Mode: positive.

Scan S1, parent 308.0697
51.9577/3,94.0530/23 C5H6N2+•,94.0656/14 C6H8N+,95.0608/15 C5H7N2+,104.0121/3,105.1085/3,108.0445/16 C6H6NO+,116.9241/3,150.0549/32 C8H8NO2+,154.8617/3,
157.0064/6 C5H5N2O2S+,166.0494/19 C8H8NO3+,168.0653/5 C8H10NO3+,178.0607/16 C8H8N3O2+,184.0869/6 C11H10N3+,197.0903/4,214.0166/73 C8H8NO4S+ (C5H6N2 lost),215.0195/9,224.0818/8 C13H10N3O+ (H4O3S lost),242.0922/20 C13H12N3O2+ (H2O2S lost),
308.0695/100 precursor
Annotation: Ion C13H14N3O4S+, likely [M+H]+ of C13H13N3O4S; structure open. Class: Benzene and substituted derivatives. Confidence 0.99. Retention time: 110 s.
Candidates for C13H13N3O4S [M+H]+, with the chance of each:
- O=C(CO)Nc1ccc(S(=O)(=O)Nc2ccccn2)cc1 (in silico) 0.22
- something else 0.78

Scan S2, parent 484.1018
108.0446/5 C6H6NO+,109.0399/5 C5H5N2O+,110.0477/19 C5H6N2O+•,111.0555/5 C5H7N2O+,134.0600/9 C8H8NO+,136.0756/2,198.0218/29 C8H8NO3S+,199.0255/3,242.0921/15 C13H12N3O2+,308.0695/100 C13H14N3O4S+,
309.0730/18,310.0636/3,484.1017/2 precursor
Annotation: Ion C19H22N3O10S+, likely [M+H]+ of C19H21N3O10S; structure open. Class: Organooxygen compounds. Confidence 0.98. Retention time: 122 s.
Candidates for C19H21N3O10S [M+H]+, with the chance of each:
- CC(=O)Nc1ccc(S(=O)(=O)Nc2ccc(OC3OC(C(=O)O)C(O)C(O)C3O)cn2)cc1 0.30
- CC(=O)Nc1ccc(S(=O)(=O)Nc2ncccc2OC2OC(C(=O)O)C(O)C(O)C2O)cc1 (in silico) 0.09
- something else 0.61

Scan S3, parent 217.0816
56.0502/14 C3H6N+,58.0659/10 C3H8N+,70.0657/4 C4H8N+,72.0814/7 C4H10N+,90.0554/4 C3H8NO2+,99.0920/3,102.0552/100 C4H8NO2+,103.0587/5,114.0551/3,116.0708/3,
130.0499/34 C5H8NO3+ (C3H5NO2 lost),130.0736/2,143.0814/35 C6H11N2O2+ (C2H2O3 lost),144.0847/3,145.0969/5 C6H13N2O2+ (C2O3 lost),171.0761/10 C7H11N2O3+ (CH2O2 lost),189.0867/96 C7H13N2O4+ (CO lost),190.0902/7,199.0711/3,217.0817/17 precursor
Annotation: The ion is C8H13N2O5+. Class: Carboxylic acids and derivatives. Confidence 1.00. Retention time: 18 s.

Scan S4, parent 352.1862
58.0658/3,71.9514/2,102.0728/2,103.0546/3,111.0139/2,114.0913/4 C6H12NO+,120.0502/2,120.0809/100 C8H10N+,121.0843/11,123.9820/9,
134.9978/18,137.9973/3,142.0862/79 C7H12NO2+,143.0898/7,149.0597/3,161.0129/2,163.0288/4,166.0862/98 C9H12NO2+,167.0896/9,167.9713/3,
170.0810/54 C8H12NO3+,171.0846/3,181.0393/3,184.0138/2,187.1075/21 C8H15N2O3+,188.1107/5,193.0027/5,207.0188/5,251.0085/25
Annotation: The ion is C17H26N3O5+. Confidence 0.95. Retention time: 31 s.

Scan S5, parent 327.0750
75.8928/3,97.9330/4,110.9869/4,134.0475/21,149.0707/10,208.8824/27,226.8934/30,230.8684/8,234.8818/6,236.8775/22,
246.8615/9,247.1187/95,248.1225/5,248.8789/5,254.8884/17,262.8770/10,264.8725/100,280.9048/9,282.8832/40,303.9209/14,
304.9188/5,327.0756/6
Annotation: Not annotated. Retention time: 96 s.

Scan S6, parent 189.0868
56.0503/17 C3H6N+,58.0659/5 C3H8N+,70.9314/3,79.0200/3,84.9601/3,89.1154/3,97.0651/4,102.0553/100 C4H8NO2+ (C3H5NO2 lost),103.0583/4,105.9632/10,
114.0917/8 C6H12NO+ (CHNO3 lost),116.0707/5 C5H10NO2+ (C2H3NO2 lost),118.9493/4,143.0812/9 C6H11N2O2+ (CH2O2 lost),146.0599/13,148.9770/6,149.9406/8,154.1228/5,161.9441/4,162.0548/6,
166.9874/7,167.9505/5,172.9773/5,184.1786/4,189.0870/13 precursor
Annotation: The ion is C7H13N2O4+. May be an in-source fragment. Confidence 0.91. Retention time: 91 s.

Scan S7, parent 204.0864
55.0186/5 C3H3O+,58.0659/73 C3H8N+,59.0692/3,72.0451/2,73.0290/4 C3H5O2+,101.0236/51 C4H5O3+,102.0271/3,102.0553/3,104.0709/32 C4H10NO2+,112.0760/3,
130.0499/17 C5H8NO3+ (C3H6O2 lost),140.0704/100 C7H10NO2+ (CH2O2 + H2O lost),141.0738/8,158.0811/16 C7H12NO3+ (CH2O2 lost),186.0760/21 C8H12NO4+ (H2O lost),187.0789/2
Annotation: Ion C8H14NO5+, likely [M+H]+ of C8H13NO5; structure open. Class: Carboxylic acids and derivatives. Confidence 0.96. Retention time: 35 s.
Candidates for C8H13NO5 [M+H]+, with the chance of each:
- 4-(1-carboxypropylamino)-4-oxobutanoic acid, CCC(NC(=O)CCC(=O)O)C(=O)O (in silico) 0.20
- something else 0.80

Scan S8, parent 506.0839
131.0216/4 C5H4N2NaO+,132.0294/6 C4H6NO4+,157.1518/2,222.0196/13,249.1866/3,249.8314/3,330.0516/100,331.0551/20,332.0476/8,343.9569/3,
475.8682/3
Annotation: Ion C19H21N3NaO10S+, likely [M+Na]+ of C19H21N3O10S; structure open. Class: Organooxygen compounds. Another ion of the same compound would help confirm this. Confidence 0.92. Retention time: 122 s.

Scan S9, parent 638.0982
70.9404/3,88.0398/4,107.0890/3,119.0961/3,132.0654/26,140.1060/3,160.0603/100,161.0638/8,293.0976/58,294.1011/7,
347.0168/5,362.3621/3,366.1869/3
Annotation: No annotation. Retention time: 39 s.

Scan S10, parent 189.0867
56.0502/18 C3H6N+,58.0658/11 C3H8N+,70.0657/4 C4H8N+,74.0606/2,84.0686/2,102.0552/100 C4H8NO2+ (C3H5NO2 lost),103.0585/4,114.0551/4 C5H8NO2+ (C2H5NO2 lost),130.0736/4,132.0654/4,
143.0813/9 C6H11N2O2+ (CH2O2 lost),145.0969/2,160.0602/3,189.0867/19 precursor
Annotation: The ion is C7H13N2O4+. Class: Carboxylic acids and derivatives. May be an in-source fragment. Confidence 1.00. Retention time: 17 s.

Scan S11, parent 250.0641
68.0501/3,92.0498/14 C6H6N+,93.0577/2,94.0529/2,95.0607/28 C5H7N2+,108.0446/34 C6H6NO+,109.0480/2,110.0602/3,156.0112/100 C6H6NO2S+ (C5H6N2 lost),157.0065/9 C5H5N2O2S+ (C6H7N lost),
157.0146/6,158.0067/3,184.0867/41 C11H10N3+ (H2O2S lost),185.0901/7,250.0641/91 precursor
Annotation: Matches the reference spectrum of Sulfapyridine. Formula C11H11N3O2S, ion [M+H]+, structure Nc1ccc(S(=O)(=O)Nc2ccccn2)cc1. Belongs to Benzenoids / Benzene and substituted derivatives. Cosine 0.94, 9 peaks. Retention time: 93 s.

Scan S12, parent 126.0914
55.0550/3 C4H7+ (C3H5NO lost),56.0502/1,56.9655/1,58.0659/10 C3H8N+ (C4H4O lost),69.0341/43 C4H5O+ (C3H7N lost),70.0375/2,70.0657/2,71.0498/1,81.0704/1,83.0861/2 C6H11+ (HNCO lost),
84.9602/18,96.0812/1,98.0604/4 C5H8NO+ (C2H4 lost),98.0968/13 C6H12N+ (CO lost),99.1001/1,102.9706/2,126.0914/100 precursor
Annotation: The ion is C7H12NO+. Confidence 1.00. Retention time: 53 s.

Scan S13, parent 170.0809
70.0657/21 C4H8N+,72.0814/22 C4H10N+ (C4H2O3 lost),89.0714/3,100.1124/9,114.0915/66 C6H12NO+ (C2O2 lost),115.0948/5,124.0758/5 C7H10NO+ (CH2O2 lost),129.9345/2,142.0862/100 C7H12NO2+ (CO lost),142.1464/6,
143.0895/9,147.9449/5
Annotation: The ion is C8H12NO3+. May be an in-source fragment. Confidence 0.99. Retention time: 29 s.

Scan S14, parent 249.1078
70.0657/3,80.9483/2,88.0762/3,116.0708/100 C5H10NO2+,117.0741/7,132.0655/13 C5H10NO3+,160.0603/19 C6H10NO4+ (C3H7NO2 lost),161.0634/2,249.1078/21 precursor
Annotation: Ion C9H17N2O6+, likely [M+H]+ of C9H16N2O6; structure open. Class: Carboxylic acids and derivatives. Confidence 0.99. Retention time: 19 s.
Candidates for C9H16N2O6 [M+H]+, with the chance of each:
- 2-[2-[bis(carboxymethyl)amino]ethyl-methylamino]acetic acid, CN(CCN(CC(=O)O)CC(=O)O)CC(=O)O 0.49
- CC(NCCN(CC(=O)O)CC(=O)O)C(=O)O (in silico) 0.06
- something else 0.45

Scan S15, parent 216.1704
126.0914/100 C7H12NO+ (C3H10N2O lost),127.0947/9,154.0861/61,155.0893/6,171.1126/12 C8H15N2O2+ (C2H7N lost)
Annotation: The ion is C10H22N3O2+. Confidence 0.94. Retention time: 53 s.

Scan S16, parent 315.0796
74.9457/2,89.0601/2 C4H9O2+,102.0917/21 C5H12NO+,123.1168/6,149.0598/14 C9H9O2+,182.0419/11 C6H9NNaO4+,244.9489/2,257.0755/5 C8H14N2NaO6+ (C2H2O2 lost),293.8629/2,300.8451/2,
307.1562/2,315.0794/100 precursor
Annotation: [M+Na]+ of C10H16N2O8: EDTA, O=C(O)CN(CCN(CC(=O)O)CC(=O)O)CC(=O)O. Confidence 0.93. Retention time: 131 s.
Candidates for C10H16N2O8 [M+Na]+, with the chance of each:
- EDTA, O=C(O)CN(CCN(CC(=O)O)CC(=O)O)CC(=O)O 0.93
- something else 0.07

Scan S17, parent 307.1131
59.0500/3,60.0452/2,74.0606/5 C3H8NO+,86.0605/13 C4H8NO+,86.0969/11 C5H12N+,88.0397/11 C3H6NO2+,100.0761/2,102.0552/14 C4H8NO2+,113.9642/2,114.0551/12 C5H8NO2+,
116.0708/3,128.0707/7 C6H10NO2+,132.0655/57 C5H10NO3+,132.1019/5 C6H14NO2+,133.0692/4,141.9589/3,146.0810/28 C6H12NO3+,147.0847/3,159.9693/3,160.0602/100 C6H10NO4+,
161.0635/7,174.0759/97 C7H12NO4+,175.0793/8,261.1080/3,307.1129/18 precursor
Annotation: Ion C11H19N2O8+, likely [M+H]+ of C11H18N2O8; structure open. Class: Carboxylic acids and derivatives. Confidence 0.99. Retention time: 21 s.
Candidates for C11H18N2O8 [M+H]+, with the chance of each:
- CC(C(=O)O)N(CCN(CC(=O)O)CC(=O)O)CC(=O)O 0.14
- COC(=O)CN(CCN(CC(=O)O)CC(=O)O)CC(=O)O (in silico) 0.04
- CC(CN(CC(=O)O)CC(=O)O)N(CC(=O)O)CC(=O)O 0.03
- something else 0.79

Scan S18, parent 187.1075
70.0657/3,72.0814/3,102.0552/11 C4H8NO2+ (C4H7NO lost),114.0915/17 C6H12NO+ (C2H3NO2 lost),142.0861/100 C7H12NO2+ (CH3NO lost),143.0894/8,170.0809/10 C8H12NO3+ (NH3 lost)
Annotation: The ion is C8H15N2O3+. Class: Carboxylic acids and derivatives. May be an in-source fragment. Confidence 1.00. Retention time: 31 s.

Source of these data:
Organism: Homo sapiens
Acquired on: Q Exactive
Material: blood plasma
Dataset: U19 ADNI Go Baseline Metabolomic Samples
